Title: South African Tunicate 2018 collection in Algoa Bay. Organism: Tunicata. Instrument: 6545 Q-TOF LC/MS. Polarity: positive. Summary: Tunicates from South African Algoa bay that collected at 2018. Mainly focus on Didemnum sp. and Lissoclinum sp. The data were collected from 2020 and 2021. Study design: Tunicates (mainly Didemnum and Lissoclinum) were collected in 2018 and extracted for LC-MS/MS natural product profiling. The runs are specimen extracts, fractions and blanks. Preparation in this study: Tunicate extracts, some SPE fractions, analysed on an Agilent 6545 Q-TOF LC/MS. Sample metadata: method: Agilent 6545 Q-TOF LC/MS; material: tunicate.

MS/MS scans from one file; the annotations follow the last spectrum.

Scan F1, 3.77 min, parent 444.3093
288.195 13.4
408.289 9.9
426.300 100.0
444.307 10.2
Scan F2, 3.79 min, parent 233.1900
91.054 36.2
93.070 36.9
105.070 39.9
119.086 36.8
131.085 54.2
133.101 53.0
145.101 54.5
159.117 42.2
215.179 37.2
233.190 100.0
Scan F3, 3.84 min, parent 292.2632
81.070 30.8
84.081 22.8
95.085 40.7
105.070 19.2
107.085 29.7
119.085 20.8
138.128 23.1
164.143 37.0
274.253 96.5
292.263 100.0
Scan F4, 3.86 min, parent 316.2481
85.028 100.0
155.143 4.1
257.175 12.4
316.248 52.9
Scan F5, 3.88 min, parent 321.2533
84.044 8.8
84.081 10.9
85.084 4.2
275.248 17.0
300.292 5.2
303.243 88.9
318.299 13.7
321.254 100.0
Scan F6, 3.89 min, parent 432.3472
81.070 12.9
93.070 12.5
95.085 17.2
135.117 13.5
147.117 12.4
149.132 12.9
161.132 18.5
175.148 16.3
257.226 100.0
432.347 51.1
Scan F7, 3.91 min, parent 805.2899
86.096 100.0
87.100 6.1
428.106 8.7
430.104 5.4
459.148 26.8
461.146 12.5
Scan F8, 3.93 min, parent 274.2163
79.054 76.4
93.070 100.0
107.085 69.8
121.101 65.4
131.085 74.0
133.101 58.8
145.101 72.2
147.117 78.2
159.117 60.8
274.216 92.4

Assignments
F1 (444.3093): Level 3: related to the [M+H-H2O]+ ion of 12-Ketolithocholic acid, CC(CCC(=O)O)C1CCC2C3CCC4CC(O)CCC4(C)C3CC(=O)C12C, with +C3H5NO (+71.0371 Da). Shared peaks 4, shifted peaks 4. Ion formula C27H42NO4+. Treat the relationship as a lead only.
Peak assignments: 288.195: C18H26NO2+ | 408.289: C27H38NO2+ (2 H2O lost) | 426.300: C27H40NO3+ (H2O lost) | 444.307: precursor
F2 (233.1900): The ion is C16H25O+.
Peak assignments: 91.054: C7H7+ | 93.070: C7H9+ | 105.070: C8H9+ | 119.086: C9H11+ | 131.085: C10H11+ | 133.101: C10H13+ | 145.101: C11H13+ (C5H12O lost) | 159.117: C12H15+ (C4H10O lost) | 215.179: C16H23+ (H2O lost) | 233.190: precursor
F3 (292.2632): The ion is C19H34NO+.
Peak assignments: 81.070: C6H9+ | 84.081: C5H10N+ | 95.085: C7H11+ | 105.070: C8H9+ | 107.085: C8H11+ | 119.085: C9H11+ | 138.128: C9H16N+ | 164.143: C11H18N+ | 274.253: C19H32N+ (H2O lost) | 292.263: precursor
F4 (316.2481): Level 3: CAR 10:0 | C17H33NO4 | [M+H]+. The spectrum gives chain length, not branching or attachment site.
Peak assignments: 85.028: C4H5O2+ | 155.143: C10H19O+ | 257.175: C14H25O4+ (C3H9N lost) | 316.248: precursor
F5 (321.2533): The ion is C19H33N2O2+.
Peak assignments: 84.044: C4H6NO+ | 84.081: C5H10N+ | 275.248: C18H31N2+ (CH2O2 lost) | 303.243: C19H31N2O+ (H2O lost) | 321.254: precursor
F6 (432.3472): The ion is C27H46NO3+.
Peak assignments: 81.070: C6H9+ | 93.070: C7H9+ | 95.085: C7H11+ | 135.117: C10H15+ | 147.117: C11H15+ | 149.132: C11H17+ | 161.132: C12H17+ | 175.148: C13H19+ | 257.226: C19H29+ | 432.347: precursor
F7 (805.2899): Unassigned.
F8 (274.2163): The ion is C18H28NO+.
Peak assignments: 79.054: C6H7+ | 93.070: C7H9+ | 107.085: C8H11+ | 121.101: C9H13+ | 131.085: C10H11+ | 133.101: C10H13+ | 145.101: C11H13+ | 147.117: C11H15+ | 159.117: C12H15+ | 274.216: precursor
